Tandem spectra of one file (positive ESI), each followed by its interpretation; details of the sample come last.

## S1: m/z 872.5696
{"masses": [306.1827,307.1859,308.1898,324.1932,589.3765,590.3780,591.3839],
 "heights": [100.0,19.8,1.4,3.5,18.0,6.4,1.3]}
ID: Unknown. RT = 667 s

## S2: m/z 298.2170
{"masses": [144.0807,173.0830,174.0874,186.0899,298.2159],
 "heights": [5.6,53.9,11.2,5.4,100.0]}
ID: Ion C20H28NO+, likely [M+H]+ of C20H27NO; structure open. Class: Quinolines and derivatives. (p = 0.97). RT = 676 s.
Assigned peaks: 144.0807: C10H10N+ loss of C10H18O | 186.0899: C12H12NO+ loss of C8H16 | 298.2159: C20H28NO+ (precursor)
Ranked candidates for C20H27NO [M+H]+: 2-[(Z)-dec-3-enyl]-1-methylquinolin-4-one, CCCCCCC=CCCc1cc(=O)c2ccccc2n1C: 0.09 | 3-ethyl-2-non-2-enyl-1H-quinolin-4-one, CCCCCCC=CCc1[nH]c2ccccc2c(=O)c1CC: 0.06 | 2-dec-2-enyl-3-methyl-1H-quinolin-4-one, CCCCCCCC=CCc1[nH]c2ccccc2c(=O)c1C (in silico): 0.04 | something else: 0.81

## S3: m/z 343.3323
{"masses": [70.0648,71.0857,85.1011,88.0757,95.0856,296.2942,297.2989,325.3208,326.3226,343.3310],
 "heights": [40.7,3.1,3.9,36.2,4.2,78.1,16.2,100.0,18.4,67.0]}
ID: Ion C20H43N2O2+, likely [M+H]+ of C20H42N2O2; structure open. (p = 0.94). RT = 684 s.
Assigned peaks: 70.0648: C4H8N+ | 88.0757: C4H10NO+ | 95.0856: C7H11+ | 296.2942: C19H38NO+ loss of CH5NO | 325.3208: C20H41N2O+ loss of H2O | 343.3310: C20H43N2O2+ (precursor)

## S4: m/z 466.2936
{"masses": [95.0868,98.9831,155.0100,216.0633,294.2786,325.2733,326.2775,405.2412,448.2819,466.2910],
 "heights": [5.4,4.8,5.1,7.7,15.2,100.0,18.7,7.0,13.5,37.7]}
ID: lysophosphatidylethanolamine; LPE 17:1; C22H44NO7P; [M+H]+. The chain is known only by its carbons and double bonds. RT = 684 s.
Assigned peaks: 95.0868: C7H11+ | 98.9831: H4O4P+ | 155.0100: C3H8O5P+ | 294.2786: C19H36NO+ loss of C3H9O6P | 325.2733: C20H37O3+ loss of C2H8NO4P | 405.2412: C20H38O6P+ loss of C2H7NO | 448.2819: C22H43NO6P+ loss of H2O | 466.2910: C22H45NO7P+ (precursor)

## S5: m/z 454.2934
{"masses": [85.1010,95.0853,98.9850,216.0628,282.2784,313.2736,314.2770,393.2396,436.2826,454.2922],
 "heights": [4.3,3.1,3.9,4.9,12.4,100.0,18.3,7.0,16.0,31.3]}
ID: Lipid: LPE 16:0 (C21H44NO7P, [M+H]+). The spectrum gives chain length, not branching or attachment site. RT = 695 s.
Assigned peaks: 85.1010: C6H13+ | 216.0628: C5H15NO6P+ | 282.2784: C18H36NO+ loss of C3H9O6P | 313.2736: C19H37O3+ loss of C2H8NO4P | 393.2396: C19H38O6P+ loss of C2H7NO | 436.2826: C21H43NO6P+ loss of H2O | 454.2922: C21H45NO7P+ (precursor)

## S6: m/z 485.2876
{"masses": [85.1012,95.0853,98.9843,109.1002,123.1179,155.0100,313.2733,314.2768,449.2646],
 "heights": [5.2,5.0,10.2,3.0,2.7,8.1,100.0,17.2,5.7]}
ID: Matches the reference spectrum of LPG 16:0: C22H45O9P, ion [M+H]+. The spectrum gives chain length, not branching or attachment site. Belongs to lysophosphatidylglycerol. RT = 699 s.
Assigned peaks: 109.1002: C8H13+ | 155.0100: C3H8O5P+ | 313.2733: C19H37O3+ loss of C3H9O6P | 449.2646: C22H42O7P+ loss of 2 H2O

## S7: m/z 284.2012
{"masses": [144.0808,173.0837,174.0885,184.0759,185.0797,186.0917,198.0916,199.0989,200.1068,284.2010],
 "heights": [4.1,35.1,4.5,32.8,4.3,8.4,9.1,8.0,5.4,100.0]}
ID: Ion C19H26NO+; neutral C19H25NO, RDBE 8; structure open. RT = 709 s.
Assigned peaks: 144.0808: C10H10N+ loss of C9H16O | 184.0759: C12H10NO+ loss of C7H16 | 186.0917: C12H12NO+ loss of C7H14 | 198.0916: C13H12NO+ loss of C6H14 | 200.1068: C13H14NO+ loss of C6H12 | 284.2010: C19H26NO+ (precursor)

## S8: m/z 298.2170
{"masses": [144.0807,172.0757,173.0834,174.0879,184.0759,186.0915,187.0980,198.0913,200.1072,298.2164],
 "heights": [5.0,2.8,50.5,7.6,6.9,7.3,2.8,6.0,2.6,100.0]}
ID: Ion C20H28NO+, likely [M+H]+ of C20H27NO; structure open. Class: Quinolines and derivatives. (p = 0.97). RT = 712 s.
Assigned peaks: 144.0807: C10H10N+ loss of C10H18O | 172.0757: C11H10NO+ loss of C9H18 | 184.0759: C12H10NO+ loss of C8H18 | 186.0915: C12H12NO+ loss of C8H16 | 198.0913: C13H12NO+ loss of C7H16 | 200.1072: C13H14NO+ loss of C7H14 | 298.2164: C20H28NO+ (precursor)
Ranked candidates for C20H27NO [M+H]+: 2-dec-2-enyl-3-methyl-1H-quinolin-4-one, CCCCCCCC=CCc1[nH]c2ccccc2c(=O)c1C (in silico): 0.08 | 3-ethyl-2-non-2-enyl-1H-quinolin-4-one, CCCCCCC=CCc1[nH]c2ccccc2c(=O)c1CC: 0.07 | 1,3-dimethyl-2-[(E)-non-2-enyl]quinolin-4-one, CCCCCCC=CCc1c(C)c(=O)c2ccccc2n1C: 0.04 | something else: 0.81

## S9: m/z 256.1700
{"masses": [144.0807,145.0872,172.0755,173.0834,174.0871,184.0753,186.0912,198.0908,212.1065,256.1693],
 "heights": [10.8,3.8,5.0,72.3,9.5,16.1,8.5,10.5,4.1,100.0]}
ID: Putatively 2-(2-Heptenyl)-3-methyl-4-quinolinol (C17H21NO, [M+H]+): CCCCC=CCc1[nH]c2ccccc2c(=O)c1C A positional isomer or stereoisomer could give the same spectrum. Class: Organoheterocyclic compounds / Quinolines and derivatives. RT = 722 s.
Assigned peaks: 144.0807: C10H10N+ loss of C7H12O | 172.0755: C11H10NO+ loss of C6H12 | 184.0753: C12H10NO+ loss of C5H12 | 186.0912: C12H12NO+ loss of C5H10 | 198.0908: C13H12NO+ loss of C4H10 | 212.1065: C14H14NO+ loss of C3H8 | 256.1693: C17H22NO+ (precursor)

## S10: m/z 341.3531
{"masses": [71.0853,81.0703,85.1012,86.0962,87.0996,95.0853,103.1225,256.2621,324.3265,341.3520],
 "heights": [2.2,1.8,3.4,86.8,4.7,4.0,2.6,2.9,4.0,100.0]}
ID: Ion C21H45N2O+, likely [M+H]+ of C21H44N2O; structure open. Class: Fatty Acyls. (p = 0.99). RT = 723 s.
Assigned peaks: 86.0962: C5H12N+ | 95.0853: C7H11+ | 324.3265: C21H42NO+ loss of NH3 | 341.3520: C21H45N2O+ (precursor)
Ranked candidates for C21H44N2O [M+H]+: N-(5-aminopentyl)hexadecanamide, CCCCCCCCCCCCCCCC(=O)NCCCCCN (in silico): 0.11 | something else: 0.89

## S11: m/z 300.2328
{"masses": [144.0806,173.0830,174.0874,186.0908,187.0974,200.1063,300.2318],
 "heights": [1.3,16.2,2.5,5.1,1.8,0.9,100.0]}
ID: Ion C20H30NO+, likely [M+H]+ of C20H29NO; structure open. Class: Quinolines and derivatives. (p = 0.99). RT = 744 s.
Assigned peaks: 144.0806: C10H10N+ loss of C10H20O | 186.0908: C12H12NO+ loss of C8H18 | 200.1063: C13H14NO+ loss of C7H16 | 300.2318: C20H30NO+ (precursor)
Ranked candidates for C20H29NO [M+H]+: 1-methyl-2-n-decylquinolin-4(1h)-one, CCCCCCCCCCc1cc(=O)c2ccccc2n1C: 0.14 | something else: 0.86

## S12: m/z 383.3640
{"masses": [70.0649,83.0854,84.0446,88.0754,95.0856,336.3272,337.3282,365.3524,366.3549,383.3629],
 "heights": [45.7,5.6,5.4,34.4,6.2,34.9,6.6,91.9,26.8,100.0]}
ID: Ion C23H47N2O2+, likely [M+H]+ of C23H46N2O2; structure open. (p = 0.92). RT = 751 s.
Assigned peaks: 70.0649: C4H8N+ | 83.0854: C6H11+ | 84.0446: C4H6NO+ | 88.0754: C4H10NO+ | 95.0856: C7H11+ | 336.3272: C22H42NO+ loss of CH5NO | 365.3524: C23H45N2O+ loss of H2O | 383.3629: C23H47N2O2+ (precursor)

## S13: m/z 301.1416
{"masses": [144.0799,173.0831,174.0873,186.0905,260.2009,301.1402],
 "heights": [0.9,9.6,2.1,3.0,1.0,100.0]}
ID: Not annotated. RT = 752 s

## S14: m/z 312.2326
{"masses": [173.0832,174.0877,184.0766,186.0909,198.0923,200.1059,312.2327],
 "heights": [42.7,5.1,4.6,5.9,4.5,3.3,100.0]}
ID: C21H29NO, [M+H]+, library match (level 2). SMILES CCCCCCCCC=CCc1[nH]c2ccccc2c(=O)c1C Branching and double-bond position are not determined by this spectrum. RT = 761 s.
Assigned peaks: 184.0766: C12H10NO+ loss of C9H20 | 186.0909: C12H12NO+ loss of C9H18 | 198.0923: C13H12NO+ loss of C8H18 | 200.1059: C13H14NO+ loss of C8H16 | 312.2327: C21H30NO+ (precursor)

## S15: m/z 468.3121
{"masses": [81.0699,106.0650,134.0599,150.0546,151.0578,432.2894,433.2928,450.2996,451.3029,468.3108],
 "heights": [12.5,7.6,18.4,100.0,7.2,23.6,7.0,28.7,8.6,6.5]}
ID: Ion C29H42NO4+, likely [M+H]+ of C29H41NO4; structure open. Class: Prenol lipids. (p = 0.91). RT = 788 s.
Assigned peaks: 81.0699: C6H9+ | 106.0650: C7H8N+ | 134.0599: C8H8NO+ | 150.0546: C8H8NO2+ | 432.2894: C29H38NO2+ loss of 2 H2O | 450.2996: C29H40NO3+ loss of H2O | 468.3108: C29H42NO4+ (precursor)
Ranked candidates for C29H41NO4 [M+H]+: Xanthomonic acid, CC(=CCCC(C)=CCc1cc(C(=O)O)ccc1N)CCC=C(C)CCC=C(C)CCC(=O)O: 0.48 | something else: 0.52

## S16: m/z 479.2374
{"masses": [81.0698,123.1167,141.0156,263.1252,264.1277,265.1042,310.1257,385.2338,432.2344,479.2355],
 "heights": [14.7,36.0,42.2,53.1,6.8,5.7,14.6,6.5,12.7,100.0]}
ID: Ion C22H36N2NaO8+, likely [M+Na]+ of C22H36N2O8; structure open. Class: Prenol lipids. (p = 0.93). RT = 812 s.
Assigned peaks: 81.0698: C6H9+ | 123.1167: C9H15+ | 141.0156: C4H6NaO4+ | 385.2338: C19H33N2O6+ loss of C3H3NaO2 | 479.2355: C22H36N2NaO8+ (precursor)

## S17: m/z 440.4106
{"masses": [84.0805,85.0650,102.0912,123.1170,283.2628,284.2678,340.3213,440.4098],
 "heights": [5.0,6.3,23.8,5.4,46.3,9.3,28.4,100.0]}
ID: Ion C27H54NO3+, likely [M+H]+ of C27H53NO3; structure open. (p = 0.95). RT = 822 s.
Assigned peaks: 84.0805: C5H10N+ | 85.0650: C5H9O+ | 102.0912: C5H12NO+ | 123.1170: C9H15+ | 283.2628: C18H35O2+ loss of C9H19NO | 340.3213: C21H42NO2+ loss of C6H12O | 440.4098: C27H54NO3+ (precursor)
Ranked candidates for C27H53NO3 [M+H]+: CCCCCCCCCCCCCCCC(=O)OCCN1C(C)(C)CC(O)CC1(C)C (in silico): 0.20 | something else: 0.80

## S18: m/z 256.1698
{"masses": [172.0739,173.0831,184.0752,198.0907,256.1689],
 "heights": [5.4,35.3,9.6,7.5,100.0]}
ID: The ion is C17H22NO+. Class: Quinolines and derivatives. (p = 1.00). RT = 876 s.
Assigned peaks: 172.0739: C11H10NO+ loss of C6H12 | 184.0752: C12H10NO+ loss of C5H12 | 198.0907: C13H12NO+ loss of C4H10 | 256.1689: C17H22NO+ (precursor)

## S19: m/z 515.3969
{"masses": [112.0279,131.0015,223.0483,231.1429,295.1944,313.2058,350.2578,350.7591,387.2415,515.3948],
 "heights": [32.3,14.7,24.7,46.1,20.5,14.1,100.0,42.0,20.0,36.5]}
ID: Unknown. RT = 878 s

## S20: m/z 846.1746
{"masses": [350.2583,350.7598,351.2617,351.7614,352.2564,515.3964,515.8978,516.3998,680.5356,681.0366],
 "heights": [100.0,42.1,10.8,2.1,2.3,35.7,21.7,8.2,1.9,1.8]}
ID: No confident match or formula. RT = 879 s

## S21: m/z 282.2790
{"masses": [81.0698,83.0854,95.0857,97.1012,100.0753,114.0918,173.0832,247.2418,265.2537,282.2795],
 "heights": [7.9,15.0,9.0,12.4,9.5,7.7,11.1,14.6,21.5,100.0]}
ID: C18H35NO, seen as [M+H]+: FA 18:1 amide. Belongs to fatty acid amide. RT = 889 s.
Assigned peaks: 81.0698: C6H9+ | 83.0854: C6H11+ loss of C12H25NO | 95.0857: C7H11+ loss of C11H25NO | 97.1012: C7H13+ loss of C11H23NO | 100.0753: C5H10NO+ loss of C13H26 | 114.0918: C6H12NO+ loss of C12H24 | 247.2418: C18H31+ loss of H2O + NH3 | 265.2537: C18H33O+ loss of NH3 | 282.2795: C18H36NO+ (precursor)

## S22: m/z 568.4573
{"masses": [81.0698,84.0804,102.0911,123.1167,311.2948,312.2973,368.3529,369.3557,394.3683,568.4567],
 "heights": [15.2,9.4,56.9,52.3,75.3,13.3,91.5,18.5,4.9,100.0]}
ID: Ion C33H62NO6+, likely [M+H]+ of C33H61NO6; structure open. Class: Fatty Acyls. (p = 0.97). RT = 921 s.
Assigned peaks: 81.0698: C6H9+ | 84.0804: C5H10N+ | 102.0911: C5H12NO+ | 123.1167: C9H15+ | 311.2948: C20H39O2+ | 368.3529: C23H46NO2+ | 394.3683: C25H48NO2+ loss of C8H14O4 | 568.4567: C33H62NO6+ (precursor)
Ranked candidates for C33H61NO6 [M+H]+: CCCCCCCCCCCCCCCCCC(=O)OCCN1C(C)(C)CC(OC(=O)CCC(=O)O)CC1(C)C (in silico): 0.22 | something else: 0.78

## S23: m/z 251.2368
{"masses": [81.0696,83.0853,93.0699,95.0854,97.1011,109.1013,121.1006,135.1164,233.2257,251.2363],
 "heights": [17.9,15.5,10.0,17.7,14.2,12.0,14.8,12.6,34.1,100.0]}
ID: The ion is C17H31O+. (p = 1.00). RT = 933 s.
Assigned peaks: 81.0696: C6H9+ loss of C11H22O | 83.0853: C6H11+ loss of C11H20O | 93.0699: C7H9+ loss of C10H22O | 95.0854: C7H11+ loss of C10H20O | 97.1011: C7H13+ loss of C10H18O | 109.1013: C8H13+ loss of C9H18O | 121.1006: C9H13+ loss of C8H18O | 135.1164: C10H15+ loss of C7H16O | 233.2257: C17H29+ loss of H2O | 251.2363: C17H31O+ (precursor)

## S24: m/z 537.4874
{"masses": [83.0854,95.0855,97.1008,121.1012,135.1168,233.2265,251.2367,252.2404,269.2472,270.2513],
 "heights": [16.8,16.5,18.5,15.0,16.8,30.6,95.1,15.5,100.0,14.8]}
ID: The ion is C34H65O4+. Class: Fatty Acyls. (p = 1.00). RT = 934 s.
Assigned peaks: 83.0854: C6H11+ | 95.0855: C7H11+ | 97.1008: C7H13+ | 121.1012: C9H13+ | 135.1168: C10H15+ | 233.2265: C17H29+ | 251.2367: C17H31O+ | 269.2472: C17H33O2+

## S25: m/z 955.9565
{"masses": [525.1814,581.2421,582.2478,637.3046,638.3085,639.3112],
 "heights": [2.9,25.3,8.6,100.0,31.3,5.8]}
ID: No annotation. RT = 946 s

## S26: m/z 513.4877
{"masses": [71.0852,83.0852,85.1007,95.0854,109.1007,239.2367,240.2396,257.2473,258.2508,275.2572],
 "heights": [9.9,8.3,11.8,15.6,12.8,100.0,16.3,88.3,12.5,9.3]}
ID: The ion is C32H65O4+. Class: Fatty Acyls. (p = 1.00). RT = 951 s.
Assigned peaks: 71.0852: C5H11+ | 83.0852: C6H11+ | 85.1007: C6H13+ | 95.0854: C7H11+ | 109.1007: C8H13+ | 239.2367: C16H31O+ | 257.2473: C16H33O2+ | 275.2572: C16H35O3+

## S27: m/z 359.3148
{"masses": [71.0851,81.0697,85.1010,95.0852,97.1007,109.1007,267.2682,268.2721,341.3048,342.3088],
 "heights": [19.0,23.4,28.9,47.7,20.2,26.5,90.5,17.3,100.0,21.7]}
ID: [M+H]+ of C21H42O4. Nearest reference: MG 18:0; the fit is partial. Class: monoacylglycerol. RT = 976 s.
Assigned peaks: 71.0851: C5H11+ | 81.0697: C6H9+ | 85.1010: C6H13+ | 95.0852: C7H11+ | 97.1007: C7H13+ | 109.1007: C8H13+ | 267.2682: C18H35O+ loss of C3H8O3 | 341.3048: C21H41O3+ loss of H2O

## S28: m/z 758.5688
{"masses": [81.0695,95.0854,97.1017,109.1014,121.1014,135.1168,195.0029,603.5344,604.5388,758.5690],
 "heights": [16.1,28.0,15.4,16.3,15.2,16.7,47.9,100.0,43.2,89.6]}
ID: Best ion formula, uncertain: C42H81NO8P+. RT = 1040 s.
Assigned peaks: 81.0695: C6H9+ | 95.0854: C7H11+ | 97.1017: C7H13+ | 109.1014: C8H13+ | 121.1014: C9H13+ | 135.1168: C10H15+ | 603.5344: C39H71O4+ loss of C3H10NO4P | 758.5690: C42H81NO8P+ (precursor)

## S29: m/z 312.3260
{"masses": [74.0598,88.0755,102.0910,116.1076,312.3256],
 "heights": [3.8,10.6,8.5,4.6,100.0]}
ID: Ion C20H42NO+, likely [M+H]+ of C20H41NO; structure open. Class: Fatty Acyls. (p = 0.99). RT = 1065 s.
Assigned peaks: 74.0598: C3H8NO+ | 88.0755: C4H10NO+ | 102.0910: C5H12NO+ | 116.1076: C6H14NO+ loss of C14H28 | 312.3256: C20H42NO+ (precursor)
Ranked candidates for C20H41NO [M+H]+: Icosanamide, CCCCCCCCCCCCCCCCCCCC(N)=O: 0.50 | 3,7,11,15-tetramethylhexadecanamide, CC(C)CCCC(C)CCCC(C)CCCC(C)CC(N)=O: 0.04 | something else: 0.46

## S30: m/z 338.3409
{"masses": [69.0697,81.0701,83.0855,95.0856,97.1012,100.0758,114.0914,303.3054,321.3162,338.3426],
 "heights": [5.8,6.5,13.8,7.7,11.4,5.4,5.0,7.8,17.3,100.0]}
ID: C22H43NO, seen as [M+H]+: FA 22:1 amide. Double-bond position and branching are not determined. Compound class: fatty acid amide. RT = 1069 s.
Assigned peaks: 81.0701: C6H9+ | 83.0855: C6H11+ | 95.0856: C7H11+ | 97.1012: C7H13+ | 100.0758: C5H10NO+ | 114.0914: C6H12NO+ | 303.3054: C22H39+ loss of H2O + NH3 | 321.3162: C22H41O+ loss of NH3 | 338.3426: C22H44NO+ (precursor)

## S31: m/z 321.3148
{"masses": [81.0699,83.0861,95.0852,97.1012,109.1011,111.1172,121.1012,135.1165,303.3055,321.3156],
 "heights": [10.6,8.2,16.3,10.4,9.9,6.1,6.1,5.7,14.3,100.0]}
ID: The ion is C22H41O+. (p = 0.99) Co-elutes with S30, which gives this ion as a fragment: possibly formed in the source. RT = 1071 s.
Assigned peaks: 81.0699: C6H9+ | 83.0861: C6H11+ | 95.0852: C7H11+ | 97.1012: C7H13+ | 109.1011: C8H13+ | 111.1172: C8H15+ | 121.1012: C9H13+ | 135.1165: C10H15+ loss of C12H26O | 303.3055: C22H39+ loss of H2O | 321.3156: C22H41O+ (precursor)

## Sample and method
Organism or sample type: Burkholderia
Mass spectrometer: impact
Extract: ethyl acetate
Time: 48 h
Medium: LB
Title: Burkholderia trimethoprim LB
